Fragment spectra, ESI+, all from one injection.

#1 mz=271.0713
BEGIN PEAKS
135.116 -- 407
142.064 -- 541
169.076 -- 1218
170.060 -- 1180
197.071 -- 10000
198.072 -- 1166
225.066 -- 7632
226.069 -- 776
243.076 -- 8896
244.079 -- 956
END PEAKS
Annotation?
C14H11N2O4+; most likely C14H10N2O4 as [M+H]+. No structure assigned. Observed at 206 s.
Fragment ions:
142.064 = C10H8N+
169.076 = C11H9N2+
170.060 = C11H8NO+
197.071 = C12H9N2O+
225.066 = C13H9N2O2+
243.076 = C13H11N2O3+

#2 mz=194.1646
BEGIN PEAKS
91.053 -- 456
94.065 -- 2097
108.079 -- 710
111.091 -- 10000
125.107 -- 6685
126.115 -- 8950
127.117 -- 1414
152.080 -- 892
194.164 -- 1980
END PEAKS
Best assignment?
The ion is C11H20N3+. Observed at 80 s.
Fragment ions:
91.053 = C7H7+
94.065 = C6H8N+
111.091 = C6H11N2+
125.107 = C7H13N2+
194.164 = C11H20N3+ precursor

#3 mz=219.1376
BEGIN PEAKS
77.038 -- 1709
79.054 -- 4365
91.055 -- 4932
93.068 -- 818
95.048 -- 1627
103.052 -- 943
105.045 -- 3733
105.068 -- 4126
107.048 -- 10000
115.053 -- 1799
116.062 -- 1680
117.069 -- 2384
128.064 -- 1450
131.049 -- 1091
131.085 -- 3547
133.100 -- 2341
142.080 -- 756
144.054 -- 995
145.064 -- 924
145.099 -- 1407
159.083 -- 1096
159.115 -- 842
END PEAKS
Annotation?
The ion is C14H19O2+. Observed at 202 s.
Fragment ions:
77.038 = C6H5+
79.054 = C6H7+
91.055 = C7H7+
95.048 = C6H7O+
105.068 = C8H9+
107.048 = C7H7O+
115.053 = C9H7+
117.069 = C9H9+
131.049 = C9H7O+
131.085 = C10H11+
133.100 = C10H13+
145.064 = C10H9O+

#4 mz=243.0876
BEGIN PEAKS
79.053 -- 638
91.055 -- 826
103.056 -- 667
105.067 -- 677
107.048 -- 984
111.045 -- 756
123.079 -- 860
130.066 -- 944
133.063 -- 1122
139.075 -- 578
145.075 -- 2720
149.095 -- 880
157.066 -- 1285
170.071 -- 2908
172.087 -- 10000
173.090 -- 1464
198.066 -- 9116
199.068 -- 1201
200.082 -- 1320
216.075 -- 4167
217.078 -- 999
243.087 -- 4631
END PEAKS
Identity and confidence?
Level 3: C12H10N4O2 | [M+H]+ | lumichrome or isomer | Cc1cc2nc3[nH]c(=O)[nH]c(=O)c3nc2cc1C. Belongs to Pteridines and derivatives. Observed at 185 s.
Fragment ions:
91.055 = C7H7+
130.066 = C9H8N+
145.075 = C9H9N2+
170.071 = C10H8N3+
172.087 = C10H10N3+
198.066 = C11H8N3O+
200.082 = C11H10N3O+
216.075 = C11H10N3O2+
243.087 = C12H11N4O2+ precursor

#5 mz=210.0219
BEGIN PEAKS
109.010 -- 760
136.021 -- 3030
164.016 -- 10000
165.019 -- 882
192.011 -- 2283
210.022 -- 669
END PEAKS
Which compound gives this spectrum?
C9H8NO3S+; most likely C9H7NO3S as [M+H]+. No structure assigned. Observed at 142 s.
Chance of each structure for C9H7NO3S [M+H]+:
2-(2-oxo-1,3-benzothiazol-3-yl)acetic acid, O=C(O)Cn1c(=O)sc2ccccc21: 0.17
2-(2-thiophen-2-yl-1,3-oxazol-4-yl)acetic acid, O=C(O)Cc1coc(-c2cccs2)n1: 0.09
something else: 0.74
Fragment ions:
109.010 = C6H5S+
136.021 = C7H6NS+
164.016 = C8H6NOS+
192.011 = C9H6NO2S+
210.022 = C9H8NO3S+ precursor

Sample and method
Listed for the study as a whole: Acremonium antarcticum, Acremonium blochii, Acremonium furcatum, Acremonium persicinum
Instrument: impact HD
Preparation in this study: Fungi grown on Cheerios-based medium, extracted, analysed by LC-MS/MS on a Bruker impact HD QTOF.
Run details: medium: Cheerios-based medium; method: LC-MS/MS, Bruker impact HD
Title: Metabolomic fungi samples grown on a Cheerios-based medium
Tags: Metabolomic, fungi, Microbes, Cheerios
Accession: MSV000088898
